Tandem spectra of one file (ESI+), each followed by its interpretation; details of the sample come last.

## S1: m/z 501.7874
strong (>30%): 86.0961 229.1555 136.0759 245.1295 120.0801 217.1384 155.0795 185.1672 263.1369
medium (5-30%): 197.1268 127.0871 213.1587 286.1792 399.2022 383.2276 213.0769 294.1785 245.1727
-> No confident match or formula. Eluted at 2.9 min.

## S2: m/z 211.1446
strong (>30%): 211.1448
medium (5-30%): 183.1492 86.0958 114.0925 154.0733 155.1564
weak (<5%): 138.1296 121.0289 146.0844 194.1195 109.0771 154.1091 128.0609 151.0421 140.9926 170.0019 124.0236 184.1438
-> [M+H]+ of C11H18N2O2: Cyclo(proline-leucine), CC(C)CC1NC(=O)C2CCCN2C1=O, or an isomer much like it. Class: Carboxylic acids and derivatives. Eluted at 3.1 min.
Fragment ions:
  211.1448: C11H19N2O2+ precursor
  183.1492: C10H19N2O+ loss of CO
  154.0733: C7H10N2O2+•
  146.0844: C9H10N2+•
  114.0925: C6H12NO+ loss of C5H7NO
  109.0771: C6H9N2+
  86.0958: C5H12N+
Structure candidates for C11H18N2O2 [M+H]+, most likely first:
  0.43 Cyclo(proline-leucine), CC(C)CC1NC(=O)C2CCCN2C1=O
  0.05 CCCCC1NC(=O)C2CCCN2C1=O
  0.52 not listed

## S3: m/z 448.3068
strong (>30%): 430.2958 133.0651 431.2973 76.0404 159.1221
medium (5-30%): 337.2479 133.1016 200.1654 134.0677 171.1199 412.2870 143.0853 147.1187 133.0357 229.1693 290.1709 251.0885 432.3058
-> Ion formula C26H42NO5+; adduct and structure open. Class: Steroids and steroid derivatives. Eluted at 3.3 min.
Fragment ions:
  430.2958: C26H40NO4+ loss of H2O
  412.2870: C26H38NO3+ loss of 2 H2O
  200.1654: C11H22NO2+
  143.0853: C11H11+
  133.1016: C10H13+
  133.0651: C9H9O+
  76.0404: C2H6NO2+

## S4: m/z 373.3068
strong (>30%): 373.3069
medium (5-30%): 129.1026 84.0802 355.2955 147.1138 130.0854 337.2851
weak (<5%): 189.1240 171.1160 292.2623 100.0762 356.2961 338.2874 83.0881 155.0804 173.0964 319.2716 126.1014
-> Best ion formula, uncertain: C20H41N2O4+. Eluted at 3.3 min.
Fragment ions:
  373.3069: C20H41N2O4+ precursor
  355.2955: C20H39N2O3+ loss of H2O
  337.2851: C20H37N2O2+ loss of 2 H2O
  292.2623: C19H34NO+ loss of CH7NO3
  189.1240: C8H17N2O3+
  173.0964: C12H13O+
  171.1160: C13H15+
  147.1138: C6H15N2O2+
  130.0854: C6H12NO2+
  129.1026: C6H13N2O+
  100.0762: C5H10NO+
  84.0802: C5H10N+

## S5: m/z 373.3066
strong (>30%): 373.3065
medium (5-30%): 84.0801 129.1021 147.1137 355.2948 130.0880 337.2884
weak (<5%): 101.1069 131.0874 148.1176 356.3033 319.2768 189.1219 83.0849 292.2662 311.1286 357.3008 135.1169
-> Best ion formula, uncertain: C20H41N2O4+. Eluted at 3.4 min.
Fragment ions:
  373.3065: C20H41N2O4+ precursor
  355.2948: C20H39N2O3+ loss of H2O
  319.2768: C20H35N2O+ loss of 3 H2O
  292.2662: C19H34NO+ loss of CH7NO3
  147.1137: C6H15N2O2+
  135.1169: C10H15+
  129.1021: C6H13N2O+
  101.1069: C5H13N2+
  84.0801: C5H10N+
  83.0849: C6H11+

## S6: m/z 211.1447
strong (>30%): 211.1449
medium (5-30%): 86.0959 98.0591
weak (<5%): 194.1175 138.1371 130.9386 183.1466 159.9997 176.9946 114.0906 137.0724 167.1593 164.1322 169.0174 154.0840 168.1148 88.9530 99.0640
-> Ion formula C11H19N2O2+; adduct and structure open. Eluted at 5.5 min.
Fragment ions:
  211.1449: C11H19N2O2+ precursor
  194.1175: C11H16NO2+ loss of NH3
  164.1322: C10H16N2+•
  137.0724: C7H9N2O+ loss of C4H10O
  114.0906: C6H12NO+ loss of C5H7NO
  98.0591: C5H8NO+
  86.0959: C5H12N+
Structure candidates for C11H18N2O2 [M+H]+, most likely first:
  0.08 Cyclo(proline-leucine), CC(C)CC1NC(=O)C2CCCN2C1=O
  0.06 CCCCC1NC(=O)C2CCCN2C1=O
  0.86 not listed

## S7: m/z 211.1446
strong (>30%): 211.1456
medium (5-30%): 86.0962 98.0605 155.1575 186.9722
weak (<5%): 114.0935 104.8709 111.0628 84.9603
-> Ion C11H19N2O2+, likely [M+H]+ of C11H18N2O2; structure open. Class: Carboxylic acids and derivatives. Eluted at 6.1 min.
Fragment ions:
  211.1456: C11H19N2O2+ precursor
  98.0605: C5H8NO+
  86.0962: C5H12N+
Structure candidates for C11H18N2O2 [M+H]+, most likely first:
  0.30 Cyclo(proline-leucine), CC(C)CC1NC(=O)C2CCCN2C1=O
  0.03 CCCCC1NC(=O)C2CCCN2C1=O
  0.67 not listed

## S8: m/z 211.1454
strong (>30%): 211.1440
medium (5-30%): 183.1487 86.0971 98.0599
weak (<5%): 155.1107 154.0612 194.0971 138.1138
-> Ion formula C11H19N2O2+; adduct and structure open. Eluted at 6.1 min.
Fragment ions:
  211.1440: C11H19N2O2+ precursor
  183.1487: C10H19N2O+ loss of CO
  98.0599: C5H8NO+
  86.0971: C5H12N+
Structure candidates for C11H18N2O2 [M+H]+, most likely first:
  0.13 Cyclo(proline-leucine), CC(C)CC1NC(=O)C2CCCN2C1=O
  0.03 CCCCC1NC(=O)C2CCCN2C1=O
  0.84 not listed

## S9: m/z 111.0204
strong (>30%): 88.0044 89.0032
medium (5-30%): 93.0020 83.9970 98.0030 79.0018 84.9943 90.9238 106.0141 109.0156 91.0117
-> Not annotated. Eluted at 6.2 min.

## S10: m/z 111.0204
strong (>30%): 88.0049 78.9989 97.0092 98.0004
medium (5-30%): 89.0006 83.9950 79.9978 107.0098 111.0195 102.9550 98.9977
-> No confident match or formula. Eluted at 6.4 min.

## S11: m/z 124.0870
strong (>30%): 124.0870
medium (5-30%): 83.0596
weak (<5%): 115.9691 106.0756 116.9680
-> Ion formula C6H10N3+; adduct and structure open. Eluted at 7.9 min.
Fragment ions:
  124.0870: C6H10N3+ precursor
  83.0596: C4H7N2+ loss of C2H3N

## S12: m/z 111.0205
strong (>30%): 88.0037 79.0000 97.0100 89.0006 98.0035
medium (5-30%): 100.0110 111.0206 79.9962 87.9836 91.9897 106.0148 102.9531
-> Unknown. Eluted at 8.2 min.

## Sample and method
Study organism: Homo sapiens
Acquired on: maXis
Preparation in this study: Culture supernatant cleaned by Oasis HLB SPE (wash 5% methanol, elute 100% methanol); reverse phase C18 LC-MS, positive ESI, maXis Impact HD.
Run details: setting: aerobic; extract: SPE, 100% methanol elution; method: C18 reverse phase, positive ESI, maXis Impact HD; strain: Neisseria sp. F0314; material: culture supernatant; medium: reinforced clostridial medium
Project: HMP cultures full set
